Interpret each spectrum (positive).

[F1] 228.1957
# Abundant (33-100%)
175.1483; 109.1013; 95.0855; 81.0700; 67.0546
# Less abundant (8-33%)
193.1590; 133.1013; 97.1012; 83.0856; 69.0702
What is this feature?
Composition C13H26NO2+; not identified further. Likely class: Fatty Acyls. Estimated probability 1.00. Observed at 201 s.
Fragment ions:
- 67.0546: C5H7+
- 69.0702: C5H9+
- 81.0700: C6H9+
- 83.0856: C6H11+
- 95.0855: C7H11+
- 97.1012: C7H13+
- 109.1013: C8H13+
- 133.1013: C10H13+ loss of C3H13NO2
- 175.1483: C13H19+ loss of 2 H2O + NH3
- 193.1590: C13H21O+ loss of H2O + NH3

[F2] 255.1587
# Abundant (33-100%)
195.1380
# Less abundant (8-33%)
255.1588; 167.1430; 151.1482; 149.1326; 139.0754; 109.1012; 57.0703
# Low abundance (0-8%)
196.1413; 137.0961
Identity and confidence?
Composition C14H23O4+; not identified further. Estimated probability 0.99. Observed at 202 s.
Fragment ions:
- 57.0703: C4H9+
- 109.1012: C8H13+
- 137.0961: C9H13O+
- 139.0754: C8H11O2+
- 149.1326: C11H17+
- 151.1482: C11H19+
- 167.1430: C11H19O+ loss of C3H4O3
- 195.1380: C12H19O2+ loss of C2H4O2
- 255.1588: C14H23O4+ precursor

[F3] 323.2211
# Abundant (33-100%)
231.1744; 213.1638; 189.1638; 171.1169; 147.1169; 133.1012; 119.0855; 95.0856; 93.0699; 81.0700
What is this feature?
Composition C19H31O4+; not identified further. Estimated probability 1.00. Observed at 203 s.
Fragment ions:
- 81.0700: C6H9+
- 93.0699: C7H9+
- 95.0856: C7H11+
- 119.0855: C9H11+
- 133.1012: C10H13+
- 147.1169: C11H15+
- 171.1169: C13H15+
- 189.1638: C14H21+
- 213.1638: C16H21+
- 231.1744: C16H23O+ loss of C3H8O3

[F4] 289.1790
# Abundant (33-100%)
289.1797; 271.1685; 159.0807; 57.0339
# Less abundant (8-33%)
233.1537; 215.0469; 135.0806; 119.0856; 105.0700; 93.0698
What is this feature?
Composition C18H25O3+; not identified further. May be an in-source fragment. Estimated probability 1.00. Observed at 206 s.
Fragment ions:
- 57.0339: C3H5O+
- 93.0698: C7H9+
- 105.0700: C8H9+
- 119.0856: C9H11+
- 135.0806: C9H11O+
- 159.0807: C11H11O+
- 233.1537: C15H21O2+ loss of C3H4O
- 271.1685: C18H23O2+ loss of H2O
- 289.1797: C18H25O3+ precursor

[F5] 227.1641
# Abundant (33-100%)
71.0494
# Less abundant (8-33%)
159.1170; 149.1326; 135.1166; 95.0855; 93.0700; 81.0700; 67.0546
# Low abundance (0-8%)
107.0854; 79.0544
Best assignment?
Composition C13H23O3+; not identified further. Likely class: Fatty Acyls. Estimated probability 1.00. Observed at 207 s.
Fragment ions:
- 67.0546: C5H7+
- 71.0494: C4H7O+
- 79.0544: C6H7+
- 81.0700: C6H9+
- 93.0700: C7H9+
- 95.0855: C7H11+
- 107.0854: C8H11+
- 135.1166: C10H15+ loss of C3H8O3
- 149.1326: C11H17+ loss of C2H6O3
- 159.1170: C12H15+ loss of CH8O3

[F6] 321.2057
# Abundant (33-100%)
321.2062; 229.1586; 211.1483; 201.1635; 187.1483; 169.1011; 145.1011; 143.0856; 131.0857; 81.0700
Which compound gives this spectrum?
C19H29O4+; most likely C19H28O4 as [M+H]+. No structure assigned. Estimated probability 0.78. Observed at 215 s.
Fragment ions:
- 81.0700: C6H9+
- 131.0857: C10H11+
- 143.0856: C11H11+
- 145.1011: C11H13+
- 169.1011: C13H13+
- 187.1483: C14H19+
- 201.1635: C15H21+
- 211.1483: C16H19+
- 229.1586: C16H21O+ loss of C3H8O3
- 321.2062: C19H29O4+ precursor

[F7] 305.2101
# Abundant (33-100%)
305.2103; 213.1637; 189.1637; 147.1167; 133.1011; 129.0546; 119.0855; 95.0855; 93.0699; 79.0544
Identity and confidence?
Composition C19H29O3+; not identified further. Estimated probability 0.99. Observed at 217 s.
Fragment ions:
- 79.0544: C6H7+
- 93.0699: C7H9+
- 95.0855: C7H11+
- 119.0855: C9H11+
- 129.0546: C6H9O3+
- 133.1011: C10H13+
- 147.1167: C11H15+
- 189.1637: C14H21+
- 213.1637: C16H21+ loss of C3H8O3
- 305.2103: C19H29O3+ precursor

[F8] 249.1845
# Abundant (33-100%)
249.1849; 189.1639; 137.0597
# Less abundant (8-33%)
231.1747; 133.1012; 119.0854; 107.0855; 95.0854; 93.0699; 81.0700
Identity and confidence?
Composition C16H25O2+; not identified further. Estimated probability 1.00. Observed at 219 s.
Fragment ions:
- 81.0700: C6H9+
- 93.0699: C7H9+
- 95.0854: C7H11+
- 107.0855: C8H11+
- 119.0854: C9H11+
- 133.1012: C10H13+
- 137.0597: C8H9O2+
- 189.1639: C14H21+ loss of C2H4O2
- 231.1747: C16H23O+ loss of H2O
- 249.1849: C16H25O2+ precursor

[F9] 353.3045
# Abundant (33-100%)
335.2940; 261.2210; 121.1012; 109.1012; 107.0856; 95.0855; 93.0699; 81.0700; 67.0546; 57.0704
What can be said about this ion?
Level 3: related to FA 18:2;O, with +C4H8 (+56.0626 Da). Likely C22H40O3, observed as [M+H]+. Likely change: C4H8 more (longer chain). Treat the relationship as a lead only. Observed at 220 s.
Fragment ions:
- 57.0704: C4H9+
- 67.0546: C5H7+
- 81.0700: C6H9+
- 93.0699: C7H9+
- 95.0855: C7H11+
- 107.0856: C8H11+
- 109.1012: C8H13+
- 121.1012: C9H13+
- 335.2940: C22H39O2+ loss of H2O

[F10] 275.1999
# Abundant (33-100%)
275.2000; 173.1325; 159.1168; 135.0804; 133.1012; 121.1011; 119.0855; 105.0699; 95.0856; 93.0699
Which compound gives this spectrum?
Composition C18H27O2+; not identified further. Likely class: Prenol lipids. May be an in-source fragment. Estimated probability 1.00. Observed at 221 s.
Fragment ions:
- 93.0699: C7H9+
- 95.0856: C7H11+
- 105.0699: C8H9+
- 119.0855: C9H11+
- 121.1011: C9H13+
- 133.1012: C10H13+
- 135.0804: C9H11O+
- 159.1168: C12H15+
- 173.1325: C13H17+
- 275.2000: C18H27O2+ precursor

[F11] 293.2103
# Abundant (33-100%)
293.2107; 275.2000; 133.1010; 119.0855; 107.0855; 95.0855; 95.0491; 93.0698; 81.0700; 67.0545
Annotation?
Composition C18H29O3+; not identified further. Estimated probability 1.00. Observed at 222 s.
Fragment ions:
- 67.0545: C5H7+
- 81.0700: C6H9+
- 93.0698: C7H9+
- 95.0491: C6H7O+
- 95.0855: C7H11+
- 107.0855: C8H11+
- 119.0855: C9H11+
- 133.1010: C10H13+
- 275.2000: C18H27O2+ loss of H2O
- 293.2107: C18H29O3+ precursor

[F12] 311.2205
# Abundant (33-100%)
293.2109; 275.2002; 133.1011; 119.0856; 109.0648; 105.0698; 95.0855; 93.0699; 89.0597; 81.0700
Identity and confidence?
Composition C18H31O4+; not identified further. Likely class: Fatty Acyls. Estimated probability 1.00. Observed at 223 s.
Fragment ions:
- 81.0700: C6H9+
- 93.0699: C7H9+
- 95.0855: C7H11+
- 105.0698: C8H9+
- 109.0648: C7H9O+
- 119.0856: C9H11+
- 133.1011: C10H13+
- 275.2002: C18H27O2+ loss of 2 H2O
- 293.2109: C18H29O3+ loss of H2O

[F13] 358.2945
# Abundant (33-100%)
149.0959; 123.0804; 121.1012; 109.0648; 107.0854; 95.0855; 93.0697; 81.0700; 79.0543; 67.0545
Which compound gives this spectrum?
Composition C20H40NO4+; not identified further. Estimated probability 0.93. Observed at 224 s.
Fragment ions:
- 67.0545: C5H7+
- 79.0543: C6H7+
- 81.0700: C6H9+
- 93.0697: C7H9+
- 95.0855: C7H11+
- 107.0854: C8H11+
- 109.0648: C7H9O+
- 121.1012: C9H13+
- 123.0804: C8H11O+
- 149.0959: C10H13O+

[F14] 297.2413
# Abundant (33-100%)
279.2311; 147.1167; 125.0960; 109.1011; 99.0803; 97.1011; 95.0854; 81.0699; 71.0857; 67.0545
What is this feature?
Composition C18H33O3+; not identified further. Estimated probability 1.00. Observed at 225 s.
Fragment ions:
- 67.0545: C5H7+
- 71.0857: C5H11+
- 81.0699: C6H9+
- 95.0854: C7H11+
- 97.1011: C7H13+
- 99.0803: C6H11O+
- 109.1011: C8H13+
- 125.0960: C8H13O+
- 147.1167: C11H15+
- 279.2311: C18H31O2+ loss of H2O

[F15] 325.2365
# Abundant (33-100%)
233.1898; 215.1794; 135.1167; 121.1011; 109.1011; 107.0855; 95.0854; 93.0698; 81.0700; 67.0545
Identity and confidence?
Composition C19H33O4+; not identified further. Estimated probability 1.00. Observed at 225 s.
Fragment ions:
- 67.0545: C5H7+
- 81.0700: C6H9+
- 93.0698: C7H9+
- 95.0854: C7H11+
- 107.0855: C8H11+
- 109.1011: C8H13+
- 121.1011: C9H13+
- 135.1167: C10H15+
- 215.1794: C16H23+
- 233.1898: C16H25O+ loss of C3H8O3

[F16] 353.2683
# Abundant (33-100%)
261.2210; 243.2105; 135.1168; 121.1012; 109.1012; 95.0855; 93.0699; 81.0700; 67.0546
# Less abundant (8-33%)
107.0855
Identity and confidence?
Composition C21H37O4+; not identified further. Likely class: Fatty Acyls. Estimated probability 1.00. Observed at 229 s.
Fragment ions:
- 67.0546: C5H7+
- 81.0700: C6H9+
- 93.0699: C7H9+
- 95.0855: C7H11+
- 107.0855: C8H11+
- 109.1012: C8H13+
- 121.1012: C9H13+
- 135.1168: C10H15+
- 243.2105: C18H27+
- 261.2210: C18H29O+ loss of C3H8O3

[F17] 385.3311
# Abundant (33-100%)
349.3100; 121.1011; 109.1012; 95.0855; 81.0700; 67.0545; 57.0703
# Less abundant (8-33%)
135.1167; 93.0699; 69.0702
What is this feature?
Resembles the [M+H]+ spectrum of MG 24:1 (m/z 441.3938); the precursor differs by -C4H8. So [M+H]+ of C23H44O4. Most simply C4H8 fewer (shorter chain), position undetermined. Treat the relationship as a lead only. Observed at 230 s.
Fragment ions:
- 57.0703: C4H9+
- 67.0545: C5H7+
- 69.0702: C5H9+
- 81.0700: C6H9+
- 93.0699: C7H9+
- 95.0855: C7H11+
- 109.1012: C8H13+
- 121.1011: C9H13+
- 135.1167: C10H15+

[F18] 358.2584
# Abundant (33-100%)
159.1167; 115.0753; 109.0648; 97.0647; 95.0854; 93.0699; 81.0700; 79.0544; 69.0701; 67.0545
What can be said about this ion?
C19H36NO5+; most likely C19H32O5 as [M+NH4]+. No structure assigned. Estimated probability 0.97. Observed at 231 s.
Fragment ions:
- 67.0545: C5H7+
- 69.0701: C5H9+
- 79.0544: C6H7+
- 81.0700: C6H9+
- 93.0699: C7H9+
- 95.0854: C7H11+
- 97.0647: C6H9O+
- 109.0648: C7H9O+
- 115.0753: C6H11O2+
- 159.1167: C12H15+

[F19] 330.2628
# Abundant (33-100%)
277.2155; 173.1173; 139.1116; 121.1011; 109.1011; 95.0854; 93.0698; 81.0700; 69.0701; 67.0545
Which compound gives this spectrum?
Composition C18H36NO4+; not identified further. Estimated probability 1.00. Observed at 233 s.
Fragment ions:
- 67.0545: C5H7+
- 69.0701: C5H9+
- 81.0700: C6H9+
- 93.0698: C7H9+
- 95.0854: C7H11+
- 109.1011: C8H13+
- 121.1011: C9H13+
- 139.1116: C9H15O+
- 173.1173: C9H17O3+
- 277.2155: C18H29O2+ loss of 2 H2O + NH3

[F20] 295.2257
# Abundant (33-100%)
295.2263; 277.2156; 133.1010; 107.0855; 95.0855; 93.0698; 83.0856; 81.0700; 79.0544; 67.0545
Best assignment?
Composition C18H31O3+; not identified further. Estimated probability 1.00. Observed at 234 s.
Fragment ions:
- 67.0545: C5H7+
- 79.0544: C6H7+
- 81.0700: C6H9+
- 83.0856: C6H11+
- 93.0698: C7H9+
- 95.0855: C7H11+
- 107.0855: C8H11+
- 133.1010: C10H13+
- 277.2156: C18H29O2+ loss of H2O
- 295.2263: C18H31O3+ precursor

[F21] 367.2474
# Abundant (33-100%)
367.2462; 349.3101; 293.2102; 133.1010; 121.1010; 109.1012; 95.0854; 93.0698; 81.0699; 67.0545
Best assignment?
Composition C21H35O5+; not identified further. Estimated probability 0.99. Observed at 237 s.
Fragment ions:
- 67.0545: C5H7+
- 81.0699: C6H9+
- 93.0698: C7H9+
- 95.0854: C7H11+
- 109.1012: C8H13+
- 121.1010: C9H13+
- 133.1010: C10H13+
- 293.2102: C18H29O3+ loss of C3H6O2
- 367.2462: C21H35O5+ precursor

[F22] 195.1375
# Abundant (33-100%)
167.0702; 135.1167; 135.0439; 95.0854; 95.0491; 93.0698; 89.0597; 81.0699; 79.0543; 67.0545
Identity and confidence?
Composition C12H19O2+; not identified further. Estimated probability 1.00. Observed at 238 s.
Fragment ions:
- 67.0545: C5H7+
- 79.0543: C6H7+
- 81.0699: C6H9+
- 93.0698: C7H9+
- 95.0491: C6H7O+
- 95.0854: C7H11+
- 135.1167: C10H15+ loss of C2H4O2

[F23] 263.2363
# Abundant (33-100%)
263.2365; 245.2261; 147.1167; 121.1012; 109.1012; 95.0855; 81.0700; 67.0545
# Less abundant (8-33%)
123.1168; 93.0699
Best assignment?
Composition C18H31O+; not identified further. Likely class: Fatty Acyls. Estimated probability 1.00. Observed at 240 s.
Fragment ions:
- 67.0545: C5H7+
- 81.0700: C6H9+
- 93.0699: C7H9+
- 95.0855: C7H11+
- 109.1012: C8H13+
- 121.1012: C9H13+
- 123.1168: C9H15+
- 147.1167: C11H15+
- 245.2261: C18H29+ loss of H2O
- 263.2365: C18H31O+ precursor

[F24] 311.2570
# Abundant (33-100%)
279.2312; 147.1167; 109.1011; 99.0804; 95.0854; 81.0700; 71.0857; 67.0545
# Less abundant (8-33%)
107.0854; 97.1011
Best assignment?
Composition C19H35O3+; not identified further. Likely class: Fatty Acyls. Estimated probability 1.00. Observed at 242 s.
Fragment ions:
- 67.0545: C5H7+
- 71.0857: C5H11+
- 81.0700: C6H9+
- 95.0854: C7H11+
- 97.1011: C7H13+
- 99.0804: C6H11O+
- 107.0854: C8H11+
- 109.1011: C8H13+
- 147.1167: C11H15+
- 279.2312: C18H31O2+ loss of CH4O

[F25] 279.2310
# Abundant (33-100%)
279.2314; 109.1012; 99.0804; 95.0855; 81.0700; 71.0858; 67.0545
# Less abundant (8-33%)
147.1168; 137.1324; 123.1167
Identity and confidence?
Composition C18H31O2+; not identified further. Likely class: Fatty Acyls. Estimated probability 1.00. Observed at 242 s.
Fragment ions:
- 67.0545: C5H7+
- 71.0858: C5H11+
- 81.0700: C6H9+
- 95.0855: C7H11+
- 99.0804: C6H11O+
- 109.1012: C8H13+
- 123.1167: C9H15+
- 137.1324: C10H17+
- 147.1168: C11H15+
- 279.2314: C18H31O2+ precursor

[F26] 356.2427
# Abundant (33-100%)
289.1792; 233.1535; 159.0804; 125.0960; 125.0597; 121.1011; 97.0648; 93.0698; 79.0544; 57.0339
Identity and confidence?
C19H34NO5+; most likely C19H30O5 as [M+NH4]+. No structure assigned. Estimated probability 0.94. Observed at 243 s.
Fragment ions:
- 57.0339: C3H5O+
- 79.0544: C6H7+
- 93.0698: C7H9+
- 97.0648: C6H9O+
- 121.1011: C9H13+
- 125.0597: C7H9O2+
- 125.0960: C8H13O+
- 159.0804: C11H11O+
- 289.1792: C18H25O3+ loss of CH9NO2

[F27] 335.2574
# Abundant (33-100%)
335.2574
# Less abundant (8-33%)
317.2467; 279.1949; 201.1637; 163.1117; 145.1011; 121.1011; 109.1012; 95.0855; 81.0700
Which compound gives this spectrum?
Composition C21H35O3+; not identified further. Estimated probability 0.99. Observed at 244 s.
Fragment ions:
- 81.0700: C6H9+
- 95.0855: C7H11+
- 109.1012: C8H13+
- 121.1011: C9H13+
- 145.1011: C11H13+
- 163.1117: C11H15O+
- 201.1637: C15H21+
- 279.1949: C17H27O3+ loss of C4H8
- 317.2467: C21H33O2+ loss of H2O
- 335.2574: C21H35O3+ precursor

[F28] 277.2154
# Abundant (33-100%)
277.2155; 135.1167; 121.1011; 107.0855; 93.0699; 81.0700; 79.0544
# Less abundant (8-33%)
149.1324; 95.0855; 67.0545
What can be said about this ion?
Composition C18H29O2+; not identified further. Likely class: Fatty Acyls. Estimated probability 1.00. Observed at 246 s.
Fragment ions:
- 67.0545: C5H7+
- 79.0544: C6H7+
- 81.0700: C6H9+
- 93.0699: C7H9+
- 95.0855: C7H11+
- 107.0855: C8H11+
- 121.1011: C9H13+
- 135.1167: C10H15+
- 149.1324: C11H17+
- 277.2155: C18H29O2+ precursor

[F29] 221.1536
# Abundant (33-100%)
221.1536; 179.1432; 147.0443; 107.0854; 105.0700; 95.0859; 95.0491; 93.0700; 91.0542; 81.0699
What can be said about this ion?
Composition C14H21O2+; not identified further. Estimated probability 1.00. Observed at 250 s.
Fragment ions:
- 81.0699: C6H9+
- 91.0542: C7H7+
- 93.0700: C7H9+
- 95.0491: C6H7O+
- 95.0859: C7H11+
- 105.0700: C8H9+
- 107.0854: C8H11+
- 179.1432: C12H19O+ loss of C2H2O
- 221.1536: C14H21O2+ precursor

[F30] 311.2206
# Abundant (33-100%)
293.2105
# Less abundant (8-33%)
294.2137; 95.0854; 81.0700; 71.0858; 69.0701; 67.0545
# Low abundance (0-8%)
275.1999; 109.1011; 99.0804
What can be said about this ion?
Composition C18H31O4+; not identified further. Estimated probability 1.00. Observed at 250 s.
Fragment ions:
- 67.0545: C5H7+
- 69.0701: C5H9+
- 71.0858: C5H11+
- 81.0700: C6H9+
- 95.0854: C7H11+
- 99.0804: C6H11O+
- 109.1011: C8H13+
- 275.1999: C18H27O2+ loss of 2 H2O
- 293.2105: C18H29O3+ loss of H2O

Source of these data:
Source given for the study: environmental samples
Mass spectrometer: Q Exactive
Preparation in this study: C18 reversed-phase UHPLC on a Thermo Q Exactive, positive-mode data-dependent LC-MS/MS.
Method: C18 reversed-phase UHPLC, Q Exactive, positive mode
Project: EMP 500 Metabolomics
Keywords: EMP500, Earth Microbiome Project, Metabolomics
